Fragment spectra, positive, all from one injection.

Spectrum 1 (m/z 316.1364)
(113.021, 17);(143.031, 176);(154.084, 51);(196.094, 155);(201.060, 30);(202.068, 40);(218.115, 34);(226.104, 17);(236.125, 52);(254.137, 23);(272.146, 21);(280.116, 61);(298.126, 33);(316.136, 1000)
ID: Likely formula C12H23NO7 ([M+Na]+, ion C12H23NNaO7+). Class: Carboxylic acids and derivatives. Retention time: 22 s.
Possible structures for C12H23NO7 [M+Na]+ (probability): CC(C)CC(NC(C=O)C(O)C(O)C(O)CO)C(=O)O, p=0.09 | CCC(C)C(NC(C=O)C(O)C(O)C(O)CO)C(=O)O (in silico), p=0.08 | something else, p=0.83
Peaks: 316.136 precursor | 298.126 C12H21NNaO6+ (H2O lost) | 254.137 C11H21NNaO4+ (CH2O3 lost) | 236.125 C11H19NNaO3+ (CH4O4 lost) | 226.104 C9H17NNaO4+ (C3H6O3 lost) | 202.068 C6H13NNaO5+ (C6H10O2 lost) | 196.094 C8H15NNaO3+ (C4H8O4 lost) | 154.084 C6H13NNaO2+ (C6H10O5 lost) | 143.031 C4H8NaO4+ (C8H15NO3 lost) | 113.021 C3H6NaO3+

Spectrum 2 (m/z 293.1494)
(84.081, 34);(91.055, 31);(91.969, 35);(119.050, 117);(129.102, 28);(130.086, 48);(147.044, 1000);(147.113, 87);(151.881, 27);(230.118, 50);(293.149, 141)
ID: Likely formula C15H20N2O4 ([M+H]+, ion C15H21N2O4+). Retention time: 48 s.
Possible structures for C15H20N2O4 [M+H]+ (probability): NC(CCCCNC(=O)C=Cc1ccc(O)cc1)C(=O)O (in silico), p=0.25 | something else, p=0.75
Peaks: 293.149 precursor | 230.118 C14H16NO2+ (CH5NO2 lost) | 147.113 C6H15N2O2+ (C9H6O2 lost) | 147.044 C9H7O2+ (C6H14N2O2 lost) | 130.086 C6H12NO2+ (C9H9NO2 lost) | 119.050 C8H7O+ (C7H14N2O3 lost)

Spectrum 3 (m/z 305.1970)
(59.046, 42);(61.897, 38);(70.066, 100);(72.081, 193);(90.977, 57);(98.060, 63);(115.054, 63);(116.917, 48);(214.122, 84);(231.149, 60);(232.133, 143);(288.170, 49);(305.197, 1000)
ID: Tentative composition C16H25N4O2+. Retention time: 71 s.
Peaks: 305.197 precursor | 288.170 C16H22N3O2+ (NH3 lost) | 232.133 C14H18NO2+ (C2H7N3 lost) | 231.149 C14H19N2O+ (C2H6N2O lost) | 214.122 C14H16NO+ (C2H9N3O lost) | 115.054 C9H7+ (C7H18N4O2 lost) | 98.060 C5H8NO+ | 72.081 C4H10N+ | 70.066 C4H8N+

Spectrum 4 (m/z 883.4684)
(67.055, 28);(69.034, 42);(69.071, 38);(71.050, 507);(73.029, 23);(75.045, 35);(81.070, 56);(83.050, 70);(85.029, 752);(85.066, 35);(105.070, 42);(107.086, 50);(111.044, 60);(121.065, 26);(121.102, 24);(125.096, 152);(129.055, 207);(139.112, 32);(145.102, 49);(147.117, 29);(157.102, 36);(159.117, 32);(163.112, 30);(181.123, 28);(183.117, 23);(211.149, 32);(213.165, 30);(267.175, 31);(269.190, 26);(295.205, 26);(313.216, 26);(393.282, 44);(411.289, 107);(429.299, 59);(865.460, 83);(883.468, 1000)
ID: Level 4: C45H71O17+. Retention time: 126 s.
Peaks: 883.468 precursor | 865.460 C45H69O16+ (H2O lost) | 429.299 C27H41O4+ | 411.289 C27H39O3+ | 267.175 C19H23O+ | 213.165 C16H21+ | 211.149 C16H19+ | 163.112 C11H15O+ | 159.117 C12H15+ | 157.102 C12H13+ | 145.102 C11H13+ | 139.112 C9H15O+ | 129.055 C6H9O3+ | 125.096 C8H13O+ | 111.044 C6H7O2+ | 107.086 C8H11+ | 105.070 C8H9+ | 85.066 C5H9O+ | 85.029 C4H5O2+ | 83.050 C5H7O+ | 81.070 C6H9+ | 75.045 C3H7O2+ | 71.050 C4H7O+ | 69.071 C5H9+ | 69.034 C4H5O+

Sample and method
Acquired on: Orbitrap
Run type: pooled QC
Accession: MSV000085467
